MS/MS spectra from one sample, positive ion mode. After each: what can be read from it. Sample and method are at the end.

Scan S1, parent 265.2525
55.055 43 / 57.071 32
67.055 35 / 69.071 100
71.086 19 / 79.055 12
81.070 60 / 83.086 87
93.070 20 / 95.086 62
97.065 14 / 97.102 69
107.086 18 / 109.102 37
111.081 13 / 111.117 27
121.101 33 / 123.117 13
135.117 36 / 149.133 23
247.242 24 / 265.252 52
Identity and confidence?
Composition C18H33O+; not identified further. Likely class: Fatty Acyls. RT = 12.5 min.
Peaks: 55.055: C4H7+; 57.071: C4H9+; 67.055: C5H7+; 69.071: C5H9+; 71.086: C5H11+; 79.055: C6H7+; 81.070: C6H9+; 83.086: C6H11+; 93.070: C7H9+; 95.086: C7H11+; 97.065: C6H9O+; 97.102: C7H13+; 107.086: C8H11+; 109.102: C8H13+; 111.081: C7H11O+; 111.117: C8H15+; 121.101: C9H13+; 123.117: C9H15+; 135.117: C10H15+; 149.133: C11H17+; 247.242: C18H31+; 265.252: C18H33O+ precursor

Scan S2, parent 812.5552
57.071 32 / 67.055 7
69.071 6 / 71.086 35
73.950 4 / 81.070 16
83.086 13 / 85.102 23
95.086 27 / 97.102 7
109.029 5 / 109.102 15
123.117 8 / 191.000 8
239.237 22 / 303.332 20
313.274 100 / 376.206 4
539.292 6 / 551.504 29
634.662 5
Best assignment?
Fragments are those of a sulfoquinovosyldiacylglycerol. Mass fits SQDG 16:0_16:0, C41H78O12S, as [M+NH4]+. Branching and the place of the chain on the backbone are not determined. RT = 12.5 min.
Peaks: 57.071: C4H9+; 67.055: C5H7+; 69.071: C5H9+; 71.086: C5H11+; 81.070: C6H9+; 83.086: C6H11+; 85.102: C6H13+; 95.086: C7H11+; 97.102: C7H13+; 109.029: C6H5O2+; 109.102: C8H13+; 123.117: C9H15+; 239.237: C16H31O+; 313.274: C19H37O3+; 551.504: C35H67O4+

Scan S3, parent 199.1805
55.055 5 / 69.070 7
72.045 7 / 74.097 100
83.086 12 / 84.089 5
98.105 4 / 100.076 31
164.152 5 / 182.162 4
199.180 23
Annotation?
C11H23N2O+; most likely C11H22N2O as [M+H]+. No structure assigned. RT = 12.5 min.
Structure candidates for C11H22N2O [M+H]+, most likely first: 3-cyclohexyl-1,1-diethylurea, CCN(CC)C(=O)NC1CCCCC1 20%; not listed 80%
Peaks: 55.055: C4H7+; 69.070: C5H9+; 72.045: C3H6NO+; 74.097: C4H12N+; 83.086: C6H11+; 100.076: C5H10NO+; 199.180: C11H23N2O+ precursor

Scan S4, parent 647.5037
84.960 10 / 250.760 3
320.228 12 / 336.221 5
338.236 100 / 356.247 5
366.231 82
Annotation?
No annotation. RT = 12.6 min

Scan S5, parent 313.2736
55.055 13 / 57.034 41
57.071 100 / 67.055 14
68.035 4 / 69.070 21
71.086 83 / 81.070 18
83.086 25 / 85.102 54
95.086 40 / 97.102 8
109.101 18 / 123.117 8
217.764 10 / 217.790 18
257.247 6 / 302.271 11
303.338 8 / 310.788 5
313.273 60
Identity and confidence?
Composition C19H37O3+; not identified further. Likely class: Glycerolipids. RT = 12.6 min.
Peaks: 55.055: C4H7+; 57.034: C3H5O+; 57.071: C4H9+; 67.055: C5H7+; 69.070: C5H9+; 71.086: C5H11+; 81.070: C6H9+; 83.086: C6H11+; 85.102: C6H13+; 95.086: C7H11+; 97.102: C7H13+; 109.101: C8H13+; 123.117: C9H15+; 257.247: C16H33O2+; 313.273: C19H37O3+ precursor

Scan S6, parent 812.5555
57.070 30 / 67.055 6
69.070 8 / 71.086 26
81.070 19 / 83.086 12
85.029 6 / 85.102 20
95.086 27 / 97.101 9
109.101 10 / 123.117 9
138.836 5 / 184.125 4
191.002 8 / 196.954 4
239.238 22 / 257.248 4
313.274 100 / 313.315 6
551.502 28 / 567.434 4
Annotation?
Head-group and chain ions give sulfoquinovosyldiacylglycerol: SQDG 16:0_16:0, C41H78O12S, [M+NH4]+. RT = 12.6 min.
Peaks: 57.070: C4H9+; 67.055: C5H7+; 69.070: C5H9+; 71.086: C5H11+; 81.070: C6H9+; 83.086: C6H11+; 85.029: C4H5O2+; 85.102: C6H13+; 95.086: C7H11+; 97.101: C7H13+; 109.101: C8H13+; 123.117: C9H15+; 191.002: C6H7O5S+; 239.238: C16H31O+; 257.248: C16H33O2+; 313.274: C19H37O3+

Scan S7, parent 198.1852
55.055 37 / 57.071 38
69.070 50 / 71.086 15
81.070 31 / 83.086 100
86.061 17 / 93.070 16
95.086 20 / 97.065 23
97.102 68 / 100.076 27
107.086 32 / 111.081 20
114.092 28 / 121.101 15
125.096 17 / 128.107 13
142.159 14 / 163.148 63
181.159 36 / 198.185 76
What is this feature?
Composition C12H24NO+; not identified further. RT = 12.6 min.
Structure candidates for C12H25NO2 [M+H-H2O]+, most likely first: 3-hydroxydodecanamide, CCCCCCCCCC(O)CC(N)=O 7%; CCCCCCC(O)CCCCC(N)=O (in silico) 3%; not listed 90%
Peaks: 55.055: C4H7+; 57.071: C4H9+; 69.070: C5H9+; 71.086: C5H11+; 81.070: C6H9+; 83.086: C6H11+; 86.061: C4H8NO+; 93.070: C7H9+; 95.086: C7H11+; 97.065: C6H9O+; 97.102: C7H13+; 100.076: C5H10NO+; 107.086: C8H11+; 111.081: C7H11O+; 114.092: C6H12NO+; 121.101: C9H13+; 125.096: C8H13O+; 128.107: C7H14NO+; 142.159: C9H20N+; 163.148: C12H19+; 181.159: C12H21O+; 198.185: C12H24NO+ precursor

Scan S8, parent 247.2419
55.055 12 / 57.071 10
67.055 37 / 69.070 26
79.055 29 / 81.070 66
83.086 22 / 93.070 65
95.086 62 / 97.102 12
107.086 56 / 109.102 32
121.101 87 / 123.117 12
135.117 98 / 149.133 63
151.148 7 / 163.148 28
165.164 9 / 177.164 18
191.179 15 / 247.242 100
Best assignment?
Composition C18H31+; not identified further. RT = 12.7 min.
Peaks: 55.055: C4H7+; 57.071: C4H9+; 67.055: C5H7+; 69.070: C5H9+; 79.055: C6H7+; 81.070: C6H9+; 83.086: C6H11+; 93.070: C7H9+; 95.086: C7H11+; 97.102: C7H13+; 107.086: C8H11+; 109.102: C8H13+; 121.101: C9H13+; 123.117: C9H15+; 135.117: C10H15+; 149.133: C11H17+; 151.148: C11H19+; 163.148: C12H19+; 165.164: C12H21+; 177.164: C13H21+; 191.179: C14H23+; 247.242: C18H31+ precursor

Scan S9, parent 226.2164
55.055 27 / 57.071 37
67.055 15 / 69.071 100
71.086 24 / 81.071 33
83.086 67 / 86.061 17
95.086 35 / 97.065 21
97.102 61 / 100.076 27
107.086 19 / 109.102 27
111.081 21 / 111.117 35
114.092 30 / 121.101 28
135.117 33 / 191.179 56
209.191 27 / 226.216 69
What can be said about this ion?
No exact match. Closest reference: FA 18:1 amide ([M+H]+ 282.2791), shifted by -56.0626 (-C4H8). Formula C14H27NO, [M+H]+. Reads as C4H8 fewer (shorter chain). RT = 12.7 min.
Peaks: 55.055: C4H7+; 57.071: C4H9+; 67.055: C5H7+; 69.071: C5H9+; 71.086: C5H11+; 81.071: C6H9+; 83.086: C6H11+; 86.061: C4H8NO+; 95.086: C7H11+; 97.065: C6H9O+; 97.102: C7H13+; 100.076: C5H10NO+; 107.086: C8H11+; 109.102: C8H13+; 111.081: C7H11O+; 111.117: C8H15+; 114.092: C6H12NO+; 121.101: C9H13+; 191.179: C14H23+; 209.191: C14H25O+; 226.216: C14H28NO+ precursor

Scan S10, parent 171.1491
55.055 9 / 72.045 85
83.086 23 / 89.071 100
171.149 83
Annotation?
C9H19N2O+; most likely C9H18N2O as [M+H]+. No structure assigned. RT = 12.7 min.
Structure candidates for C9H18N2O [M+H]+, most likely first: 3-Cyclohexyl-1,1-dimethylurea, CN(C)C(=O)NC1CCCCC1 28%; not listed 72%
Peaks: 55.055: C4H7+; 72.045: C3H6NO+; 83.086: C6H11+; 89.071: C3H9N2O+; 171.149: C9H19N2O+ precursor

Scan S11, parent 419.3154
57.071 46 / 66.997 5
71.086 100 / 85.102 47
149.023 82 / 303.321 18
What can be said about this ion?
Best formula C26H42O4 as [M+H]+; not identified further. RT = 12.7 min.
Peaks: 57.071: C4H9+; 71.086: C5H11+; 85.102: C6H13+; 149.023: C8H5O3+

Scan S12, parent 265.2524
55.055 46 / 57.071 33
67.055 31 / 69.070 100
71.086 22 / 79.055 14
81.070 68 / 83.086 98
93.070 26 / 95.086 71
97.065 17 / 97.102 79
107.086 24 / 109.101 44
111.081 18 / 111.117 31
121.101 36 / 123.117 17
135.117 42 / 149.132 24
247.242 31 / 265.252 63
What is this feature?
Composition C18H33O+; not identified further. RT = 12.7 min.
Peaks: 55.055: C4H7+; 57.071: C4H9+; 67.055: C5H7+; 69.070: C5H9+; 71.086: C5H11+; 79.055: C6H7+; 81.070: C6H9+; 83.086: C6H11+; 93.070: C7H9+; 95.086: C7H11+; 97.065: C6H9O+; 97.102: C7H13+; 107.086: C8H11+; 109.101: C8H13+; 111.081: C7H11O+; 111.117: C8H15+; 121.101: C9H13+; 123.117: C9H15+; 135.117: C10H15+; 149.132: C11H17+; 247.242: C18H31+; 265.252: C18H33O+ precursor

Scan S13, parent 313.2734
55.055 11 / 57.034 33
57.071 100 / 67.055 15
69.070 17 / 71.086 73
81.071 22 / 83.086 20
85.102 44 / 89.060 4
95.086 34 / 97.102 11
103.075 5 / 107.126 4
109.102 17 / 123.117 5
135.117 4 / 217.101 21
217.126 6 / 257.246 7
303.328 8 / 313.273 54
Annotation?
Composition C19H37O3+; not identified further. RT = 12.7 min.
Peaks: 55.055: C4H7+; 57.034: C3H5O+; 57.071: C4H9+; 67.055: C5H7+; 69.070: C5H9+; 71.086: C5H11+; 81.071: C6H9+; 83.086: C6H11+; 85.102: C6H13+; 95.086: C7H11+; 97.102: C7H13+; 103.075: C5H11O2+; 109.102: C8H13+; 123.117: C9H15+; 313.273: C19H37O3+ precursor

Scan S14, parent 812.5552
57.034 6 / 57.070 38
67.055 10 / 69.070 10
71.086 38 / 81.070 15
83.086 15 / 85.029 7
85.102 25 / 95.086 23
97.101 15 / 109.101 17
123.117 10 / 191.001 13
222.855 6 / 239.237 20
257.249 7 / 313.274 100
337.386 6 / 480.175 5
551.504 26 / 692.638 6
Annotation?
Head-group and chain ions give sulfoquinovosyldiacylglycerol: SQDG 16:0_16:0, C41H78O12S, [M+NH4]+. Branching and the place of the chain on the backbone are not determined. RT = 12.7 min.
Peaks: 57.034: C3H5O+; 57.070: C4H9+; 67.055: C5H7+; 69.070: C5H9+; 71.086: C5H11+; 81.070: C6H9+; 83.086: C6H11+; 85.029: C4H5O2+; 85.102: C6H13+; 95.086: C7H11+; 97.101: C7H13+; 109.101: C8H13+; 123.117: C9H15+; 191.001: C6H7O5S+; 239.237: C16H31O+; 257.249: C16H33O2+; 313.274: C19H37O3+; 551.504: C35H67O4+

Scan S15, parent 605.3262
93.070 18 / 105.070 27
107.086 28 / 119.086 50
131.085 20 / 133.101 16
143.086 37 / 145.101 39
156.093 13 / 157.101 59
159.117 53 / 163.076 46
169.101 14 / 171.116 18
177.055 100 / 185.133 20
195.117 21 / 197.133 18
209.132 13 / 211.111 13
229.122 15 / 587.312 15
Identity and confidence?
Formula only (level 4): C40H44O5, [M+H]+. RT = 12.7 min.
Peaks: 93.070: C7H9+; 105.070: C8H9+; 107.086: C8H11+; 119.086: C9H11+; 131.085: C10H11+; 133.101: C10H13+; 143.086: C11H11+; 145.101: C11H13+; 156.093: C12H12+•; 157.101: C12H13+; 159.117: C12H15+; 163.076: C10H11O2+; 169.101: C13H13+; 177.055: C10H9O3+; 185.133: C14H17+; 195.117: C15H15+; 197.133: C15H17+; 211.111: C15H15O+; 229.122: C15H17O2+

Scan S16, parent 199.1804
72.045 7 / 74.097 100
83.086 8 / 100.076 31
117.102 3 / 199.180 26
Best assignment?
C11H23N2O+; most likely C11H22N2O as [M+H]+. No structure assigned. RT = 12.7 min.
Structure candidates for C11H22N2O [M+H]+, most likely first: 3-cyclohexyl-1,1-diethylurea, CCN(CC)C(=O)NC1CCCCC1 20%; not listed 80%
Peaks: 72.045: C3H6NO+; 74.097: C4H12N+; 83.086: C6H11+; 100.076: C5H10NO+; 199.180: C11H23N2O+ precursor

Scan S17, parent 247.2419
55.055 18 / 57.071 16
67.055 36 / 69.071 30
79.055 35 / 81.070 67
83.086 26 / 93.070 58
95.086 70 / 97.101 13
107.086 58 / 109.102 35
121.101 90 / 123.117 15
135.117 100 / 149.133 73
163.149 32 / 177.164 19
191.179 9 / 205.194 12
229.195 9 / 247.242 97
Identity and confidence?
Composition C18H31+; not identified further. RT = 12.8 min.
Peaks: 55.055: C4H7+; 57.071: C4H9+; 67.055: C5H7+; 69.071: C5H9+; 79.055: C6H7+; 81.070: C6H9+; 83.086: C6H11+; 93.070: C7H9+; 95.086: C7H11+; 97.101: C7H13+; 107.086: C8H11+; 109.102: C8H13+; 121.101: C9H13+; 123.117: C9H15+; 135.117: C10H15+; 149.133: C11H17+; 163.149: C12H19+; 177.164: C13H21+; 191.179: C14H23+; 247.242: C18H31+ precursor

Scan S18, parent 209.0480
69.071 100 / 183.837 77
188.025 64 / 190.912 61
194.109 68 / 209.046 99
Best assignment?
No annotation. RT = 12.8 min

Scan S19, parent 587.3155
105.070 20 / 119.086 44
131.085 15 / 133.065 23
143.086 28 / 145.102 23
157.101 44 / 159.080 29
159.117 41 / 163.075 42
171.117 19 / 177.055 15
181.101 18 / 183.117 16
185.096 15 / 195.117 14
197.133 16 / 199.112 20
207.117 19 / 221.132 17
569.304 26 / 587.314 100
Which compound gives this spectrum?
The ion is best explained as C40H43O4+. Co-elutes with S15, which gives this ion as a fragment: possibly formed in the source. RT = 12.8 min.
Peaks: 105.070: C8H9+; 119.086: C9H11+; 131.085: C10H11+; 133.065: C9H9O+; 143.086: C11H11+; 145.102: C11H13+; 157.101: C12H13+; 159.080: C11H11O+; 159.117: C12H15+; 163.075: C10H11O2+; 171.117: C13H15+; 177.055: C10H9O3+; 181.101: C14H13+; 183.117: C14H15+; 185.096: C13H13O+; 195.117: C15H15+; 197.133: C15H17+; 199.112: C14H15O+; 207.117: C16H15+; 221.132: C17H17+; 587.314: C40H43O4+ precursor

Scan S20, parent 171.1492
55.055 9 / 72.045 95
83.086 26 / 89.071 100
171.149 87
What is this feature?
C9H19N2O+; most likely C9H18N2O as [M+H]+. No structure assigned. RT = 12.8 min.
Structure candidates for C9H18N2O [M+H]+, most likely first: 3-Cyclohexyl-1,1-dimethylurea, CN(C)C(=O)NC1CCCCC1 28%; not listed 72%
Peaks: 55.055: C4H7+; 72.045: C3H6NO+; 83.086: C6H11+; 89.071: C3H9N2O+; 171.149: C9H19N2O+ precursor

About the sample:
Species: Synechocystis sp. PCC 6803 substr. GT-T
MS platform: Q Exactive HF
Study design: Twenty cyanobacterial strains were grown in shaking flasks to build reference metabolomes for microbeMASST. Supernatants were extracted by solid phase extraction and cell pellets with 80% methanol, so each strain is measured in two extract types.
Setting: shaking flask culture
Extract: 80% methanol
Material: cell pellet
Data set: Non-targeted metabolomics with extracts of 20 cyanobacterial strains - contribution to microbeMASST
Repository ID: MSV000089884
